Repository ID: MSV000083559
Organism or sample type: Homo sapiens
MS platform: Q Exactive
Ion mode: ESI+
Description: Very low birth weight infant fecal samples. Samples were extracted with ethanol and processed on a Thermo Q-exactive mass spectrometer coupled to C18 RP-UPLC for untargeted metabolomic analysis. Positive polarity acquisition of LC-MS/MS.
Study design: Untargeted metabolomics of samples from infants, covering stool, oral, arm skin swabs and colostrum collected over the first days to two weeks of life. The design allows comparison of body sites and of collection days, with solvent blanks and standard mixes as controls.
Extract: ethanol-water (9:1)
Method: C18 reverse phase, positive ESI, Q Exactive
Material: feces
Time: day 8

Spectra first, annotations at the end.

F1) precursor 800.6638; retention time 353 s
59.0497 (59, C3H7O+), 95.0858 (41, C7H11+), 252.2685 (154, C17H34N+), 264.2687 (999, C18H34N+), 265.2725 (157), 282.2791 (70, C18H36NO+), 602.5867 (90, C40H76NO2+ (C6H14O7 lost)), 603.5914 (43), 620.5992 (44, C40H78NO3+ (C6H12O6 lost))
F2) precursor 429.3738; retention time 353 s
57.0705 (81, C4H9+), 69.0703 (103, C5H9+), 71.0860 (35, C5H11+), 81.0703 (153, C6H9+), 83.0858 (42, C6H11+), 85.1015 (26, C6H13+), 87.0441 (27, C4H7O2+), 89.0596 (25), 95.0858 (139, C7H11+), 97.1012 (27, C7H13+), 105.0702 (29, C8H9+), 107.0858 (31, C8H11+), 109.1013 (90, C8H13+), 111.1169 (33, C8H15+), 123.1169 (24, C9H15+), 133.1010 (22, C10H13+), 135.1168 (31, C10H15+), 145.1013 (20, C11H13+), 157.1018 (29, C12H13+), 159.1172 (23, C12H15+), 163.1119 (32, C11H15O+), 165.0914 (39, C10H13O2+), 175.1120 (99, C12H15O+), 201.1262 (22), 253.1958 (25), 393.3538 (34, C29H45+ (2 H2O lost)), 411.3616 (80, C29H47O+ (H2O lost)), 429.3733 (999, C29H49O2+ precursor)
F3) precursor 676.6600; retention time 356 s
57.0340 (48, C3H5O+), 59.0497 (218, C3H7O+), 71.0860 (41, C5H11+), 81.0702 (43, C6H9+), 82.0655 (87, C5H8N+), 117.0915 (53, C6H13O2+), 252.2683 (96, C17H34N+), 262.2532 (149, C18H32N+), 264.2686 (999, C18H34N+), 265.2721 (155), 280.2998 (85, C19H38N+), 282.2790 (125, C18H36NO+), 283.2617 (210), 284.2667 (56), 292.2997 (898, C20H38N+), 293.3030 (181), 310.3100 (108, C20H40NO+), 658.6523 (63, C44H84NO2+ (H2O lost))
F4) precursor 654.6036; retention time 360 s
57.0705 (89, C4H9+), 60.0449 (999, C2H6NO+), 67.0547 (105, C5H7+), 69.0703 (136, C5H9+), 79.0545 (85, C6H7+), 81.0702 (150, C6H9+), 83.0857 (99, C6H11+), 90.0551 (74, C3H8NO2+), 91.0543 (74, C7H7+), 93.0698 (78, C7H9+), 95.0857 (176, C7H11+), 97.1014 (84, C7H13+), 107.0858 (94, C8H11+), 109.1014 (114, C8H13+), 119.0857 (112, C9H11+), 121.1013 (104, C9H13+), 123.1168 (72, C9H15+), 133.1012 (101, C10H13+), 245.2269 (96, C18H29+), 262.2531 (687, C18H32N+), 263.2314 (79), 263.2611 (93), 280.2635 (573, C18H34NO+), 281.2673 (91), 298.2743 (213, C18H36NO2+), 618.5810 (85, C40H76NO3+ (2 H2O lost)), 636.5929 (355, C40H78NO4+ (H2O lost)), 637.5955 (175)
F5) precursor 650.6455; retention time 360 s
82.0654 (43, C5H8N+), 252.2688 (90, C17H34N+), 264.2686 (999, C18H34N+), 265.2721 (166), 282.2790 (110, C18H36NO+)
F6) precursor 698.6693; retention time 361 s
57.0705 (64, C4H9+), 59.0498 (50, C3H7O+), 60.0449 (999, C2H6NO+), 67.0547 (59, C5H7+), 69.0703 (56, C5H9+), 71.0861 (64, C5H11+), 81.0703 (84, C6H9+), 83.0857 (57, C6H11+), 86.0603 (71, C4H8NO+), 93.0700 (44, C7H9+), 95.0856 (227, C7H11+), 96.0809 (43, C6H10N+), 107.0858 (41, C8H11+), 109.1013 (77, C8H13+), 121.1012 (62, C9H13+), 123.1177 (59, C9H15+), 135.1168 (42, C10H15+), 252.2683 (141, C17H34N+), 262.2539 (45, C18H32N+), 264.2686 (603, C18H34N+), 265.2502 (77), 265.2746 (77), 280.2625 (46, C18H34NO+), 282.2790 (909, C18H36NO+), 283.2826 (163), 300.2897 (220, C18H38NO2+), 680.6583 (295, C43H86NO4+ (H2O lost)), 681.6623 (84)
F7) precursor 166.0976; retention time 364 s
83.0607 (54, C4H7N2+ (C4H5NO lost)), 84.0447 (274, C4H6NO+ (C4H6N2 lost)), 84.9459 (53), 85.0399 (179, C3H5N2O+ (C5H7N lost)), 102.9564 (43), 124.0872 (999, C6H10N3+ (C2H2O lost)), 125.0713 (130, C6H9N2O+ (C2H3N lost)), 125.0824 (214), 125.0906 (65), 125.9723 (98), 126.0663 (137, C5H8N3O+ (C3H4 lost)), 148.0872 (68, C8H10N3+ (H2O lost)), 149.0713 (158, C8H9N2O+ (NH3 lost)), 166.0978 (840, C8H12N3O+ precursor)
F8) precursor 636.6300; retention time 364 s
57.0706 (47, C4H9+), 59.0498 (61, C3H7O+), 82.0654 (65, C5H8N+), 87.0443 (76, C4H7O2+), 250.2536 (180, C17H32N+), 252.2688 (97, C17H34N+), 264.2687 (999, C18H34N+), 265.2720 (170), 266.2837 (49, C18H36N+), 278.2841 (513, C19H36N+), 279.2867 (93), 282.2789 (92, C18H36NO+), 296.2942 (54, C19H38NO+), 618.6216 (51, C41H80NO2+ (H2O lost))
F9) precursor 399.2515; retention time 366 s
55.0549 (263, C4H7+), 57.0704 (726, C4H9+ (piece *CCCC)), 68.9289 (57), 73.0288 (143, C3H5O2+), 78.9677 (51), 78.9724 (68), 83.0859 (408, C6H11+), 89.0598 (106, C4H9O2+), 98.9841 (121, H4O4P+), 101.0962 (368, C6H13O+ (piece *CCOCCCC)), 133.0861 (85, C6H13O3+), 143.0107 (94, C2H8O5P+), 199.0731 (999, C6H16O5P+), 299.1606 (390, C12H28O6P+ (piece *OP(=O)(OCCOCCCC)OCCOCCCC))
F10) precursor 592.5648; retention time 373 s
67.0547 (67, C5H7+), 81.0700 (64, C6H9+), 89.0597 (43), 94.0656 (49, C6H8N+), 95.0858 (71, C7H11+), 111.0803 (41, C7H11O+), 250.2519 (49, C17H32N+), 252.2693 (247, C17H34N+), 262.2532 (999, C18H32N+), 263.2565 (208), 264.2684 (959, C18H34N+), 265.2716 (159), 280.2624 (94, C18H34NO+), 282.2801 (161, C18H36NO+), 309.3251 (190), 310.3100 (654, C20H40NO+), 310.8793 (53), 327.3375 (234), 556.1627 (53), 570.7084 (53)
F11) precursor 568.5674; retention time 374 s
57.0705 (88), 60.0449 (289), 67.0548 (103), 69.0704 (90), 70.0657 (70), 81.0702 (187), 83.0859 (83), 95.0857 (216, C7H11+), 97.1015 (80, C7H13+), 109.1015 (106, C8H13+), 254.2847 (70, C17H36N+), 266.2839 (400, C18H36N+), 267.2878 (68), 284.2947 (999, C18H38NO+), 285.2981 (193), 302.3060 (120, C18H40NO2+), 532.5482 (71, C36H70NO+ (2 H2O lost)), 550.5563 (793, C36H72NO2+ (H2O lost)), 551.5583 (313), 568.5679 (77, C36H74NO3+ precursor)
F12) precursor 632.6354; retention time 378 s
252.2687 (87, C17H34N+), 264.2686 (999, C18H34N+), 265.2722 (158), 282.2789 (108, C18H36NO+)
F13) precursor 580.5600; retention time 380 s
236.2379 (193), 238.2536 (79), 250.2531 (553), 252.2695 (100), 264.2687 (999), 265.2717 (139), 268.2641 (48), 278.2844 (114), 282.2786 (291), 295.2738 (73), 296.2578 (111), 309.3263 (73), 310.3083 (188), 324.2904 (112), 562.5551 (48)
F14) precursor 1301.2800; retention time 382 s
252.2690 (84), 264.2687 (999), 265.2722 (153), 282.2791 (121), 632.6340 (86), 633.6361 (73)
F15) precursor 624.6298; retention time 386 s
55.0549 (90), 57.0705 (104), 60.0450 (401), 67.0547 (156), 69.0703 (106), 70.0656 (103), 81.0702 (172), 83.0858 (113), 95.0856 (251, C7H11+), 97.1013 (123, C7H13+), 109.1013 (42, C8H13+), 266.2841 (558, C18H36N+), 267.2876 (101), 284.2950 (803, C18H38NO+), 285.2977 (148), 302.3049 (143, C18H40NO2+), 340.3576 (472, C22H46NO+), 341.3616 (116), 588.6066 (47, C40H78NO+ (2 H2O lost)), 606.6187 (999, C40H80NO2+ (H2O lost)), 607.6226 (417)
F16) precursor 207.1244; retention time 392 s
83.0607 (138, C4H7N2+ (C6H8N2O lost)), 115.9643 (84), 124.0872 (277, C6H10N3+ (C4H5NO lost)), 148.0871 (202, C8H10N3+ (C2H5NO lost)), 149.0712 (106, C8H9N2O+ (C2H6N2 lost)), 150.0665 (55, C7H8N3O+ (C3H7N lost)), 165.1139 (999, C8H13N4+ (C2H2O lost)), 166.0978 (311, C8H12N3O+ (C2H3N lost)), 166.1170 (79), 190.0976 (68, C10H12N3O+ (NH3 lost)), 207.1250 (290, C10H15N4O+ precursor)
F17) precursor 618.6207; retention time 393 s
59.0497 (113, C3H7O+), 250.2527 (102, C17H32N+), 264.2686 (999, C18H34N+), 265.2725 (134), 282.2800 (99, C18H36NO+)
F18) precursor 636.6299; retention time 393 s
82.0654 (46, C5H8N+), 250.2529 (103, C17H32N+), 252.2692 (92, C17H34N+), 264.2687 (999, C18H34N+), 265.2720 (146), 282.2790 (109, C18H36NO+)
F19) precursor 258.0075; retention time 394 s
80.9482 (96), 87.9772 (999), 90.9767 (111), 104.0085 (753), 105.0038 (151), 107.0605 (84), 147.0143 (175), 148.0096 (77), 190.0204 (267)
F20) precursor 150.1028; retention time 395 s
68.0500 (78, C4H6N+ (C4H6N2 lost)), 69.0451 (55, C3H5N2+ (C5H7N lost)), 83.0607 (75, C4H7N2+ (C4H5N lost)), 89.0598 (40), 91.0544 (57, C7H7+ (CH5N3 lost)), 105.0338 (76), 108.0557 (60, C5H6N3+ (C3H6 lost)), 108.0809 (19, C7H10N+ (CH2N2 lost)), 109.0763 (322, C6H9N2+ (C2H3N lost)), 110.0604 (72), 110.0727 (40), 110.0842 (228), 123.0919 (52, C7H11N2+ (HCN lost)), 126.0664 (33), 133.0763 (186, C8H9N2+ (NH3 lost)), 134.0713 (103, C7H8N3+ (CH4 lost)), 150.1027 (999, C8H12N3+ precursor)

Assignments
F1 (800.6638): [M+H]+ of HexCer 40:1;O3, C46H89NO9.
F2 (429.3738): C29H49O2+; most likely C29H48O2 as [M+H]+. No structure assigned. Class: Steroids and steroid derivatives. Estimated probability 0.94.
Chance of each structure for C29H48O2 [M+H]+: CCC(CCC(C)C1CCC2C3C(=O)C=C4CC(O)CCC4(C)C3CCC12C)C(C)C: 46%; Stigmastane-3,6-dione, CCC(CCC(C)C1CCC2C3CC(=O)C4CC(=O)CCC4(C)C3CCC12C)C(C)C: 8%; CCC(CCC(C)C1CCC2C3C(C=O)=C4CC(O)CCC4(C)C3CCC12C)C(C)C: 4%; CCC(CCC(C)C1CCC2C3C(=O)C(=O)C4CCCCC4(C)C3CCC12C)C(C)C: 3%; none of these: 39%
F3 (676.6600): [M+H]+ of Cer 44:2;O2, C44H85NO3 (rule-based lipid annotation).
F4 (654.6036): Ion formula C40H80NO5+; adduct and structure open. Class: Sphingolipids. Estimated probability 1.00.
F5 (650.6455): [M+H]+ of Cer 18:1;O2/24:0, C42H83NO3 (rule-based lipid annotation).
F6 (698.6693): C43H88NO5+; most likely C43H87NO5 as [M+H]+. No structure assigned. Class: Sphingolipids. Estimated probability 0.99.
F7 (166.0976): Ion formula C8H12N3O+; adduct and structure open.
F8 (636.6300): Level 3: Cer 41:1;O2 | C41H81NO3 | [M+H]+.
F9 (399.2515): C18H39O7P, seen as [M+H]+; assigned to Tri(butoxyethyl)phosphate, CCCCOCCOP(=O)(OCCOCCCC)OCCOCCCC. Class: Organic phosphoric acids and derivatives. Estimated probability 0.96.
Chance of each structure for C18H39O7P [M+H]+: Tri(butoxyethyl)phosphate, CCCCOCCOP(=O)(OCCOCCCC)OCCOCCCC: 96%; none of these: 4%
F10 (592.5648): Fragments are those of a ceramide. Mass fits Cer 38:2;O2, C38H73NO3, as [M+H]+. Only the total of carbons and double bonds is known.
F11 (568.5674): Tentative: Cer 36:0;O2 (C36H73NO3, [M+H]+). Compound class: ceramide.
F12 (632.6354): [M+H-H2O]+ of Cer 18:1;O2/24:0, C42H83NO3 (rule-based lipid annotation).
F13 (580.5600): Unknown.
F14 (1301.2800): No annotation.
F15 (624.6298): [M+H]+ of C40H81NO3. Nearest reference: Cer 40:0;O2; the fit is partial. Sum composition; the individual chains are not resolved. (ceramide)
F16 (207.1244): Ion formula C10H15N4O+; adduct and structure open.
F17 (618.6207): Fragments are those of a ceramide. Mass fits Cer 18:1;O2/23:0, C41H81NO3, as [M+H-H2O]+.
F18 (636.6299): Head-group and chain ions give ceramide: Cer 18:1;O2/23:0, C41H81NO3, [M+H]+.
F19 (258.0075): Unassigned.
F20 (150.1028): Ion formula C8H12N3+; adduct and structure open. Estimated probability 1.00.
